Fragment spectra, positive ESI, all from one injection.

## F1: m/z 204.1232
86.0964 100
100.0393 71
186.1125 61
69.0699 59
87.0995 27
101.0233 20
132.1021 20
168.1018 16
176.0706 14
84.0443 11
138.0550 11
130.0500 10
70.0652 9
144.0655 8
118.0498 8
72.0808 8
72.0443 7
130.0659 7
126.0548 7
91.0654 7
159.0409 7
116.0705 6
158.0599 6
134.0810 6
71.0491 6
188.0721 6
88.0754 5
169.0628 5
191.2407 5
The ion is C9H18NO4+. Likely class: Fatty Acyls. (p = 1.00). Observed at 2.7 min.
Peaks:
- 69.0699 C5H9+
- 70.0652 C4H8N+
- 71.0491 C4H7O+
- 72.0443 C3H6NO+
- 72.0808 C4H10N+
- 84.0443 C4H6NO+
- 86.0964 C5H12N+
- 88.0754 C4H10NO+
- 100.0393 C4H6NO2+
- 101.0233 C4H5O3+
- 116.0705 C5H10NO2+ (loss of C4H8O2)
- 118.0498 C4H8NO3+ (loss of C5H10O)
- 126.0548 C6H8NO2+ (loss of C3H10O2)
- 130.0500 C5H8NO3+ (loss of C4H10O)
- 132.1021 C6H14NO2+ (loss of C3H4O2)
- 134.0810 C5H12NO3+ (loss of C4H6O)
- 138.0550 C7H8NO2+ (loss of C2H10O2)
- 144.0655 C6H10NO3+ (loss of C3H8O)
- 168.1018 C9H14NO2+ (loss of 2 H2O)
- 186.1125 C9H16NO3+ (loss of H2O)

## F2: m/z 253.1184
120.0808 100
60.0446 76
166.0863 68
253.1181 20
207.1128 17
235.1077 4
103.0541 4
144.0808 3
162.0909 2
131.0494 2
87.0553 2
Tentative: Ser-phe (C12H16N2O4, [M+H]+), NC(CO)C(=O)NC(Cc1ccccc1)C(=O)O, or a close isomer. (Organic acids and derivatives > Carboxylic acids and derivatives). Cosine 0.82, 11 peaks. Observed at 2.7 min.
Peaks:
- 60.0446 C2H6NO+
- 87.0553 C3H7N2O+
- 120.0808 C8H10N+
- 131.0494 C9H7O+
- 144.0808 C10H10N+
- 162.0909 C10H12NO+ (loss of C2H5NO3)
- 166.0863 C9H12NO2+ (loss of C3H5NO2)
- 207.1128 C11H15N2O2+ (loss of CH2O2)
- 235.1077 C12H15N2O3+ (loss of H2O)
- 253.1181 C12H17N2O4+ precursor

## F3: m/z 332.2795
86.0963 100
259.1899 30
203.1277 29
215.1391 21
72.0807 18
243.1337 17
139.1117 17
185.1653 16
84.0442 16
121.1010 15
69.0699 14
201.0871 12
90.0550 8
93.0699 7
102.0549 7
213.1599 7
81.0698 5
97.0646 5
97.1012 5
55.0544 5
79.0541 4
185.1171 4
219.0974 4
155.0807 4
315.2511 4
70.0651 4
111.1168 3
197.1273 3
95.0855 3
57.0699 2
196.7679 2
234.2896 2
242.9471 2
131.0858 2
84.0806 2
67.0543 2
The ion is C18H38NO4+. Likely class: Fatty Acyls. (p = 1.00). Observed at 2.7 min.
Peaks:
- 55.0544 C4H7+
- 69.0699 C5H9+
- 79.0541 C6H7+
- 81.0698 C6H9+
- 93.0699 C7H9+
- 97.0646 C6H9O+
- 97.1012 C7H13+
- 121.1010 C9H13+
- 139.1117 C9H15O+
- 203.1277 C10H19O4+
- 259.1899 C14H27O4+ (loss of C4H11N)

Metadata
Organism or sample type: Mus musculus
Instrument: Q Exactive
Preparation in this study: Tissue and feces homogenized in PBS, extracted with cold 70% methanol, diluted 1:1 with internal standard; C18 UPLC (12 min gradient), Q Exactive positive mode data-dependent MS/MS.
Genotype: heterozygous Baat knockout
Material: feces
Extract: 70% methanol
Study: BAAT knockout mouse metabolome
